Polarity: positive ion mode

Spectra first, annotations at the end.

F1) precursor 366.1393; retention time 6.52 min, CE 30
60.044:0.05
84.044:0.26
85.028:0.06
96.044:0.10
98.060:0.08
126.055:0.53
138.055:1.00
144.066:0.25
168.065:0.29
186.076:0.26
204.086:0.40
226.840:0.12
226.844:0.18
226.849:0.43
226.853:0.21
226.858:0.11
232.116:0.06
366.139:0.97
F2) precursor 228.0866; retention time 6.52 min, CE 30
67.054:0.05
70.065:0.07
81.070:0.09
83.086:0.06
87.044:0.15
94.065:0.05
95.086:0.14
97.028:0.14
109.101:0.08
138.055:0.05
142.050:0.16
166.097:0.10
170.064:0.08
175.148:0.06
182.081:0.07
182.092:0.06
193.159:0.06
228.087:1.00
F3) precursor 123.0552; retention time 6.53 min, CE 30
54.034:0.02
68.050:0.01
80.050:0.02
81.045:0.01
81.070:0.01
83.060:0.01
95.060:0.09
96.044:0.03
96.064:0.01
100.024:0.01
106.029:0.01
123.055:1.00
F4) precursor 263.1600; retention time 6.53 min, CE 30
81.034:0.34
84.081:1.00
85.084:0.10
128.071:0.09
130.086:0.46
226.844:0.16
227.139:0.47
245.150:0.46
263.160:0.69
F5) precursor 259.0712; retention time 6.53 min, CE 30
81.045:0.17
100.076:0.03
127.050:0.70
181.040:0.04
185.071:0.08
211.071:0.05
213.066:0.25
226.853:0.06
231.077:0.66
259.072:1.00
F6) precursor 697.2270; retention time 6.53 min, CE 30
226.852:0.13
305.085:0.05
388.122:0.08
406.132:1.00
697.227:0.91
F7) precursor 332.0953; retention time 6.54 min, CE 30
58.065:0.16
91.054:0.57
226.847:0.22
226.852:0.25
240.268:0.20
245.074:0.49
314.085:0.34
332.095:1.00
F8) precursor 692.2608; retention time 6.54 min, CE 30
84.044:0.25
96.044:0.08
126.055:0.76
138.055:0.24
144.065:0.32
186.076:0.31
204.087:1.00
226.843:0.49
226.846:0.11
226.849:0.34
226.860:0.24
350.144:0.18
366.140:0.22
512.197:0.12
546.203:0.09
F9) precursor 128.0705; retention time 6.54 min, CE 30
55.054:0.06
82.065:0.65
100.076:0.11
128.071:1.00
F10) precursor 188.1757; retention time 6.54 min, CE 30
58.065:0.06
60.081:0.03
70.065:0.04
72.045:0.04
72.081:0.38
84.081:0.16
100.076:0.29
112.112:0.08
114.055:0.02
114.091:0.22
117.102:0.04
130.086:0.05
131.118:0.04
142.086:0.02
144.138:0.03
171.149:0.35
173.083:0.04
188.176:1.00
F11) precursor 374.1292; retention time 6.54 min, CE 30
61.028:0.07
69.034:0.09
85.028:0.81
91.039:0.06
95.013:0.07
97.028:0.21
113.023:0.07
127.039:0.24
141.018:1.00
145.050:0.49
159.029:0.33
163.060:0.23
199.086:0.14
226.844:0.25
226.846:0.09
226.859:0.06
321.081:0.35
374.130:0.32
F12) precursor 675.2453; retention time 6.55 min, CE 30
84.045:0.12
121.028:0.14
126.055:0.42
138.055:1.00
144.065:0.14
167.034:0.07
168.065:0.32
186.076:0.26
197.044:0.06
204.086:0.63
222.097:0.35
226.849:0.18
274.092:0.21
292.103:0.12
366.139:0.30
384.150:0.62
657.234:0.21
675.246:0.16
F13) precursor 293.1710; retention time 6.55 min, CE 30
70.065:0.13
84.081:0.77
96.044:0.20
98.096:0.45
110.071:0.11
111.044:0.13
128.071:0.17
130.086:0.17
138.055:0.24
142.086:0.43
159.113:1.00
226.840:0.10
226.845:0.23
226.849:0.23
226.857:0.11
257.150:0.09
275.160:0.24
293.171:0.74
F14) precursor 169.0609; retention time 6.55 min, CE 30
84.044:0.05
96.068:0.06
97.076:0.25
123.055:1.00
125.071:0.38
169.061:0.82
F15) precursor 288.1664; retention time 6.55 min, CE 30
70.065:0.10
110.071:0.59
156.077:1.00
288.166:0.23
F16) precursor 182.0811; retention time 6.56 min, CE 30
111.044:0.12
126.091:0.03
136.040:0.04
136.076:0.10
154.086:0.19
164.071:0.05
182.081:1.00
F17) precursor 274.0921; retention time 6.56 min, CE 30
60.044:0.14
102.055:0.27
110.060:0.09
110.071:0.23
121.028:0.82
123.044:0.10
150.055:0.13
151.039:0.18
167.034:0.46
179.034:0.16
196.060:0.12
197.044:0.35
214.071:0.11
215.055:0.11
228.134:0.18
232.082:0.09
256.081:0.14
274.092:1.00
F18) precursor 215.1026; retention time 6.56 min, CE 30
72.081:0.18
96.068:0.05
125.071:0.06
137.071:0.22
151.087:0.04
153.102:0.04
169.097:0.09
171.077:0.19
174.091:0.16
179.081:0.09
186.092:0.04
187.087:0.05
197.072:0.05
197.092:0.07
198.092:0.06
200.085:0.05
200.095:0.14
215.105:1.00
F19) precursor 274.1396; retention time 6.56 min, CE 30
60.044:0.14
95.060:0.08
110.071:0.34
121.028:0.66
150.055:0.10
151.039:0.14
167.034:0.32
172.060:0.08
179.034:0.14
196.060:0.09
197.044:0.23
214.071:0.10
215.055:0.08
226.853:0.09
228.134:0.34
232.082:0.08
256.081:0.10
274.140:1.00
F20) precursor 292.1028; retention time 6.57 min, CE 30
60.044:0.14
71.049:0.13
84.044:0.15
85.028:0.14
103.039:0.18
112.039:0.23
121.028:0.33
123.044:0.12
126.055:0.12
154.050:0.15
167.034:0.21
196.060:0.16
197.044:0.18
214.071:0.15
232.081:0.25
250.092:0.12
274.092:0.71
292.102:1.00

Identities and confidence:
F1 (366.1393): The ion is C14H24NO10+. Likely class: Organooxygen compounds.
Peaks: 60.044 C2H6NO+ | 84.044 C4H6NO+ | 85.028 C4H5O2+ | 96.044 C5H6NO+ | 98.060 C5H8NO+ | 126.055 C6H8NO2+ | 138.055 C7H8NO2+ | 144.066 C6H10NO3+ | 168.065 C8H10NO3+ | 186.076 C8H12NO4+ | 204.086 C8H14NO5+ | 366.139 C14H24NO10+ (precursor)
F2 (228.0866): The ion is C10H14NO5+. (p = 0.99).
Peaks: 67.054 C5H7+ | 70.065 C4H8N+ | 81.070 C6H9+ | 83.086 C6H11+ | 87.044 C4H7O2+ | 94.065 C6H8N+ | 95.086 C7H11+ | 97.028 C5H5O2+ | 109.101 C8H13+ | 138.055 C7H8NO2+ (C3H6O3 lost) | 142.050 C6H8NO3+ (C4H6O2 lost) | 182.081 C9H12NO3+ (CH2O2 lost) | 228.087 C10H14NO5+ (precursor)
F3 (123.0552): The ion is C6H7N2O+.
Peaks: 54.034 C3H4N+ (C3H3NO lost) | 68.050 C4H6N+ (C2HNO lost) | 80.050 C5H6N+ (HNCO lost) | 81.045 C4H5N2+ (C2H2O lost) | 95.060 C5H7N2+ (CO lost) | 96.044 C5H6NO+ (HCN lost) | 106.029 C6H4NO+ (NH3 lost) | 123.055 C6H7N2O+ (precursor)
F4 (263.1600): Likely formula C11H22N2O5 ([M+H]+, ion C11H23N2O5+). Likely class: Carboxylic acids and derivatives. (p = 0.97).
Peaks: 81.034 C5H5O+ | 84.081 C5H10N+ | 128.071 C6H10NO2+ | 130.086 C6H12NO2+ | 227.139 C11H19N2O3+ (2 H2O lost) | 245.150 C11H21N2O4+ (H2O lost) | 263.160 C11H23N2O5+ (precursor)
F5 (259.0712): The ion is C13H11N2O4+. (p = 0.99).
Peaks: 81.045 C4H5N2+ | 127.050 C5H7N2O2+ | 185.071 C11H9N2O+ (C2H2O3 lost) | 213.066 C12H9N2O2+ (CH2O2 lost) | 231.077 C12H11N2O3+ (CO lost) | 259.072 C13H11N2O4+ (precursor)
F6 (697.2270): [M+Na]+ of C25H42N2O19: 6'-SLN, CC(=O)NC1C(O)OC(CO)C(OC2OC(COC3(C(=O)O)CC(O)C(NC(C)=O)C(C(O)C(O)CO)O3)C(O)C(O)C2O)C1O, or an isomer much like it. Likely class: Organooxygen compounds. (p = 0.99).
Candidates for C25H42N2O19 [M+Na]+, with the chance of each: CC(=O)NC1C(O)OC(COC2(C(=O)O)CC(O)C(NC(C)=O)C(C(O)C(O)CO)O2)C(OC2OC(CO)C(O)C(O)C2O)C1O 0.07 | 3'-SLN, CC(=O)NC1C(O)OC(CO)C(OC2OC(CO)C(O)C(OC3(C(=O)O)CC(O)C(NC(C)=O)C(C(O)C(O)CO)O3)C2O)C1O 0.07 | CC(=O)NC1C(O)OC(CO)C(OC2OC(CO)C(OC3(C(=O)O)CC(O)C(NC(C)=O)C(C(O)C(O)CO)O3)C(O)C2O)C1O 0.07 | 6'-SLN, CC(=O)NC1C(O)OC(CO)C(OC2OC(COC3(C(=O)O)CC(O)C(NC(C)=O)C(C(O)C(O)CO)O3)C(O)C(O)C2O)C1O 0.06 | Adgggg, CC(=O)NC1C(O)CC(OC2C(O)C(CO)OC(OC3C(O)C(CO)OC(O)C3NC(C)=O)C2O)(C(=O)O)OC1C(O)C(O)CO 0.04 | not listed 0.69
Peaks: 305.085 C10H18NaO9+ | 388.122 C14H23NNaO10+ | 406.132 C14H25NNaO11+ | 697.227 C25H42N2NaO19+ (precursor)
F7 (332.0953): Likely formula C11H19NO9 ([M+Na]+, ion C11H19NNaO9+). Another ion of the same compound would help confirm this.
Peaks: 58.065 C3H8N+ | 91.054 C7H7+ | 314.085 C11H17NNaO8+ (H2O lost) | 332.095 C11H19NNaO9+ (precursor)
F8 (692.2608): Likely formula C26H45NO20 ([M+H]+, ion C26H46NO20+). Likely class: Organooxygen compounds.
Peaks: 84.044 C4H6NO+ | 96.044 C5H6NO+ | 126.055 C6H8NO2+ | 138.055 C7H8NO2+ | 144.065 C6H10NO3+ | 186.076 C8H12NO4+ | 204.087 C8H14NO5+ | 350.144 C14H24NO9+ | 366.140 C14H24NO10+ | 512.197 C20H34NO14+ | 546.203 C20H36NO16+
F9 (128.0705): The ion is C6H10NO2+. Likely class: Carboxylic acids and derivatives. (p = 1.00) Co-elutes with F13, which gives this ion as a fragment: possibly formed in the source.
Peaks: 55.054 C4H7+ (C2H3NO2 lost) | 82.065 C5H8N+ (CH2O2 lost) | 100.076 C5H10NO+ (CO lost) | 128.071 C6H10NO2+ (precursor)
F10 (188.1757): [M+H]+ of N1-Acetylspermidine (C9H21N3O); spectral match. CC(=O)NCCCNCCCCN. Compound class: Organic acids and derivatives / Carboximidic acids and derivatives.
Peaks: 58.065 C3H8N+ | 70.065 C4H8N+ | 72.045 C3H6NO+ | 72.081 C4H10N+ | 84.081 C5H10N+ | 100.076 C5H10NO+ (C4H12N2 lost) | 112.112 C7H14N+ (C2H8N2O lost) | 114.091 C6H12NO+ (C3H10N2 lost) | 117.102 C5H13N2O+ (C4H9N lost) | 131.118 C6H15N2O+ (C3H7N lost) | 171.149 C9H19N2O+ (NH3 lost) | 188.176 C9H22N3O+ (precursor)
F11 (374.1292): Likely formula C12H20O12 ([M+NH4]+, ion C12H24NO12+). Likely class: Organooxygen compounds.
Peaks: 61.028 C2H5O2+ | 69.034 C4H5O+ | 85.028 C4H5O2+ | 91.039 C3H7O3+ | 95.013 C5H3O2+ | 97.028 C5H5O2+ | 113.023 C5H5O3+ | 127.039 C6H7O3+ | 141.018 C6H5O4+ | 145.050 C6H9O4+ | 159.029 C6H7O5+ | 163.060 C6H11O5+ | 321.081 C12H17O10+ (2 H2O + NH3 lost) | 374.130 C12H24NO12+ (precursor)
F12 (675.2453): [M+H]+ of C25H42N2O19: 3'-SLN, CC(=O)NC1C(O)OC(CO)C(OC2OC(CO)C(O)C(OC3(C(=O)O)CC(O)C(NC(C)=O)C(C(O)C(O)CO)O3)C2O)C1O, or an isomer much like it. (p = 0.98).
Peaks: 84.045 C4H6NO+ | 121.028 C7H5O2+ | 126.055 C6H8NO2+ | 138.055 C7H8NO2+ | 144.065 C6H10NO3+ | 167.034 C8H7O4+ | 168.065 C8H10NO3+ | 186.076 C8H12NO4+ | 197.044 C9H9O5+ | 204.086 C8H14NO5+ | 222.097 C8H16NO6+ | 274.092 C11H16NO7+ | 292.103 C11H18NO8+ | 366.139 C14H24NO10+ | 384.150 C14H26NO11+ | 657.234 C25H41N2O18+ (H2O lost) | 675.246 C25H43N2O19+ (precursor)
F13 (293.1710): Likely formula C12H24N2O6 ([M+H]+, ion C12H25N2O6+). Likely class: Carboxylic acids and derivatives. (p = 0.97).
Peaks: 70.065 C4H8N+ | 84.081 C5H10N+ | 96.044 C5H6NO+ | 98.096 C6H12N+ | 111.044 C6H7O2+ | 128.071 C6H10NO2+ | 130.086 C6H12NO2+ | 138.055 C7H8NO2+ | 142.086 C7H12NO2+ | 159.113 C7H15N2O2+ | 257.150 C12H21N2O4+ (2 H2O lost) | 275.160 C12H23N2O5+ (H2O lost) | 293.171 C12H25N2O6+ (precursor)
F14 (169.0609): The ion is C7H9N2O3+. Likely class: Azoles. (p = 1.00).
Peaks: 84.044 C4H6NO+ (C3H3NO2 lost) | 97.076 C5H9N2+ (C2O3 lost) | 123.055 C6H7N2O+ (CH2O2 lost) | 125.071 C6H9N2O+ (CO2 lost) | 169.061 C7H9N2O3+ (precursor)
F15 (288.1664): Likely formula C11H21N5O4 ([M+H]+, ion C11H22N5O4+).
Peaks: 70.065 C4H8N+ | 110.071 C5H8N3+ | 156.077 C6H10N3O2+ | 288.166 C11H22N5O4+ (precursor)
F16 (182.0811): The ion is C9H12NO3+. (p = 0.99).
Peaks: 111.044 C6H7O2+ (C3H5NO lost) | 126.091 C7H12NO+ (C2O2 lost) | 136.040 C7H6NO2+ (C2H6O lost) | 136.076 C8H10NO+ (CH2O2 lost) | 154.086 C8H12NO2+ (CO lost) | 164.071 C9H10NO2+ (H2O lost) | 182.081 C9H12NO3+ (precursor)
F17 (274.0921): The ion is C11H16NO7+. Likely class: Organooxygen compounds. (p = 1.00).
Peaks: 60.044 C2H6NO+ | 102.055 C4H8NO2+ | 110.060 C6H8NO+ | 121.028 C7H5O2+ | 123.044 C7H7O2+ | 150.055 C8H8NO2+ | 151.039 C8H7O3+ | 167.034 C8H7O4+ | 179.034 C9H7O4+ (C2H9NO3 lost) | 196.060 C9H10NO4+ (C2H6O3 lost) | 197.044 C9H9O5+ (C2H7NO2 lost) | 214.071 C9H12NO5+ (C2H4O2 lost) | 215.055 C9H11O6+ (C2H5NO lost) | 232.082 C9H14NO6+ (C2H2O lost) | 256.081 C11H14NO6+ (H2O lost) | 274.092 C11H16NO7+ (precursor)
F18 (215.1026): No annotation.
F19 (274.1396): The ion is C11H20N3O5+. Another ion of the same compound would help confirm this. (p = 0.97).
Peaks: 60.044 C2H6NO+ | 95.060 C5H7N2+ | 110.071 C5H8N3+ | 121.028 C7H5O2+ | 150.055 C8H8NO2+ | 151.039 C8H7O3+ | 167.034 C8H7O4+ | 172.060 C7H10NO4+ | 196.060 C9H10NO4+ (C2H10N2O lost) | 214.071 C9H12NO5+ (C2H8N2 lost) | 228.134 C10H18N3O3+ (CH2O2 lost) | 274.140 C11H20N3O5+ (precursor)
F20 (292.1028): The ion is C11H18NO8+. Likely class: Organooxygen compounds.
Peaks: 60.044 C2H6NO+ | 71.049 C4H7O+ | 84.044 C4H6NO+ | 85.028 C4H5O2+ | 103.039 C4H7O3+ | 112.039 C5H6NO2+ | 121.028 C7H5O2+ | 123.044 C7H7O2+ | 126.055 C6H8NO2+ | 154.050 C7H8NO3+ | 167.034 C8H7O4+ | 196.060 C9H10NO4+ (C2H8O4 lost) | 197.044 C9H9O5+ (C2H9NO3 lost) | 214.071 C9H12NO5+ (C2H6O3 lost) | 232.081 C9H14NO6+ (C2H4O2 lost) | 250.092 C9H16NO7+ (C2H2O lost) | 274.092 C11H16NO7+ (H2O lost) | 292.102 C11H18NO8+ (precursor)
